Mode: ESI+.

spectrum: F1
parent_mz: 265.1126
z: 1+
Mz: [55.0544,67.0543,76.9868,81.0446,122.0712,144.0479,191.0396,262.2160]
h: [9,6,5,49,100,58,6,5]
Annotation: Ion formula C12H17N4OS+; adduct and structure open. Class: Diazines. RT 0.8 min.
Peak assignments: 55.0544 C4H7+; 67.0543 C5H7+ (loss of C7H10N4OS); 81.0446 C4H5N2+ (loss of C8H12N2OS); 122.0712 C6H8N3+ (loss of C6H9NOS); 144.0479 C6H10NOS+ (loss of C6H7N3)

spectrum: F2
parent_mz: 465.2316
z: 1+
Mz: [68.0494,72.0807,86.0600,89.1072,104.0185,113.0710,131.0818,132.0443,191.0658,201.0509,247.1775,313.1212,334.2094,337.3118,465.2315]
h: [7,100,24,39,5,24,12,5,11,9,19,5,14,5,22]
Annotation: Likely formula C17H32N6O9 ([M+H]+, ion C17H33N6O9+). Class: Carboxylic acids and derivatives. RT 0.8 min.
Peak assignments: 68.0494 C4H6N+; 72.0807 C4H10N+; 86.0600 C4H8NO+; 89.1072 C4H13N2+; 113.0710 C5H9N2O+; 131.0818 C5H11N2O2+; 132.0443 C8H6NO+; 191.0658 C6H11N2O5+; 465.2315 precursor
Candidates for C17H32N6O9 [M+H]+, with the chance of each: NCCCCNC(=O)C(CCCN(O)C=O)NC(=O)C(CO)NC(=O)C(N)C(O)C(=O)O (in silico) 0.17; other 0.83

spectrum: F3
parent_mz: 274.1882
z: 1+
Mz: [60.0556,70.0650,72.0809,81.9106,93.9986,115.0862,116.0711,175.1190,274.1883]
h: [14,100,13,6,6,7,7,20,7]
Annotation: Likely formula C11H23N5O3 ([M+H]+, ion C11H24N5O3+). Class: Carboxylic acids and derivatives. RT 0.9 min.
Peak assignments: 70.0650 C4H8N+; 72.0809 C4H10N+; 115.0862 C5H11N2O+ (loss of C6H13N3O2); 116.0711 C5H10NO2+ (loss of C6H14N4O); 175.1190 C6H15N4O2+ (loss of C5H9NO); 274.1883 precursor
Candidates for C11H23N5O3 [M+H]+, with the chance of each: Arg-Val, CC(C)C(NC(=O)C(N)CCCNC(=N)N)C(=O)O 0.17; other 0.83

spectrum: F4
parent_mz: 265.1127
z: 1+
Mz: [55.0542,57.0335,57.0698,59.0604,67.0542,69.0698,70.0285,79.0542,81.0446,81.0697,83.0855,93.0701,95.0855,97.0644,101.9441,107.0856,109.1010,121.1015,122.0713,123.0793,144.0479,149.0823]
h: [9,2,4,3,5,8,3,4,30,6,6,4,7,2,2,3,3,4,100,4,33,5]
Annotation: Ion formula C12H17N4OS+; adduct and structure open. Class: Diazines. RT 0.9 min.
Peak assignments: 55.0542 C4H7+; 67.0542 C5H7+ (loss of C7H10N4OS); 69.0698 C5H9+ (loss of C7H8N4OS); 81.0446 C4H5N2+ (loss of C8H12N2OS); 81.0697 C6H9+ (loss of C6H8N4OS); 83.0855 C6H11+ (loss of C6H6N4OS); 93.0701 C7H9+ (loss of C5H8N4OS); 95.0855 C7H11+ (loss of C5H6N4OS); 122.0713 C6H8N3+ (loss of C6H9NOS); 144.0479 C6H10NOS+ (loss of C6H7N3); 149.0823 C7H9N4+ (loss of C5H8OS)

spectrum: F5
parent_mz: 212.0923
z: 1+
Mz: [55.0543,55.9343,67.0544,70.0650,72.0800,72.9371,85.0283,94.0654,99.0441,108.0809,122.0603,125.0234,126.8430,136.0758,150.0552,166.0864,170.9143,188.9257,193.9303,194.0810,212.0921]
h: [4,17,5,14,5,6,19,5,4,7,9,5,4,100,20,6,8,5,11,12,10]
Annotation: Ion formula C10H14NO4+; adduct and structure open. RT 1.1 min.
Peak assignments: 55.0543 C4H7+ (loss of C6H7NO4); 67.0544 C5H7+ (loss of C5H7NO4); 70.0650 C4H8N+ (loss of C6H6O4); 72.0800 C4H10N+ (loss of C6H4O4); 85.0283 C4H5O2+ (loss of C6H9NO2); 94.0654 C6H8N+ (loss of C4H6O4); 99.0441 C5H7O2+ (loss of C5H7NO2); 108.0809 C7H10N+ (loss of C3H4O4); 122.0603 C7H8NO+ (loss of C3H6O3); 125.0234 C6H5O3+ (loss of C4H9NO); 136.0758 C8H10NO+ (loss of C2H4O3); 150.0552 C8H8NO2+ (loss of C2H6O2); 166.0864 C9H12NO2+ (loss of CH2O2); 194.0810 C10H12NO3+ (loss of H2O); 212.0921 precursor
Candidates for C10H13NO4 [M+H]+, with the chance of each: O=C1C=CC2(O)OCCN(CCO)C2=C1 0.19; 2-[bis(2-hydroxyethyl)amino]cyclohexa-2,5-diene-1,4-dione, O=C1C=CC(=O)C(N(CCO)CCO)=C1 0.11; other 0.70

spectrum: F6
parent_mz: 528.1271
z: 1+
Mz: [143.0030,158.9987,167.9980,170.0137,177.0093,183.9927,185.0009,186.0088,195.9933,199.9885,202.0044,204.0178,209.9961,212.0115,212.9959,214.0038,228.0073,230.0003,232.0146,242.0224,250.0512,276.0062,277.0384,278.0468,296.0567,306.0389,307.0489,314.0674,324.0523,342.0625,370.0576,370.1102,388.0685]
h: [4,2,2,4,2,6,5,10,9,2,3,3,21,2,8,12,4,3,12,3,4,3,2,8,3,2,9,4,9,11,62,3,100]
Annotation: No confident match or formula. RT 1.1 min.

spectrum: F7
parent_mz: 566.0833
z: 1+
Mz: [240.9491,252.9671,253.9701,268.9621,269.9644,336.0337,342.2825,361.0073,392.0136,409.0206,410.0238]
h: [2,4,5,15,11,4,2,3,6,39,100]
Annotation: Not annotated. RT 1.2 min.

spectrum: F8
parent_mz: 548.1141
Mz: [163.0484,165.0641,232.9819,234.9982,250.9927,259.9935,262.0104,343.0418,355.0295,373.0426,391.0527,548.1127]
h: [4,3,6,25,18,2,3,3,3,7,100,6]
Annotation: Not annotated. RT 1.2 min.

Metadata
Organism or sample type: Burkholderia
MS platform: Orbitrap ID-X
Study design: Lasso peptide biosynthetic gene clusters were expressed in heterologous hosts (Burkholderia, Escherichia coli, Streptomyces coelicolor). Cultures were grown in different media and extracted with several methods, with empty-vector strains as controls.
Run details: genotype: empty vector control; method: Orbitrap ID-X LC-MS/MS; extract: butanol
Dataset: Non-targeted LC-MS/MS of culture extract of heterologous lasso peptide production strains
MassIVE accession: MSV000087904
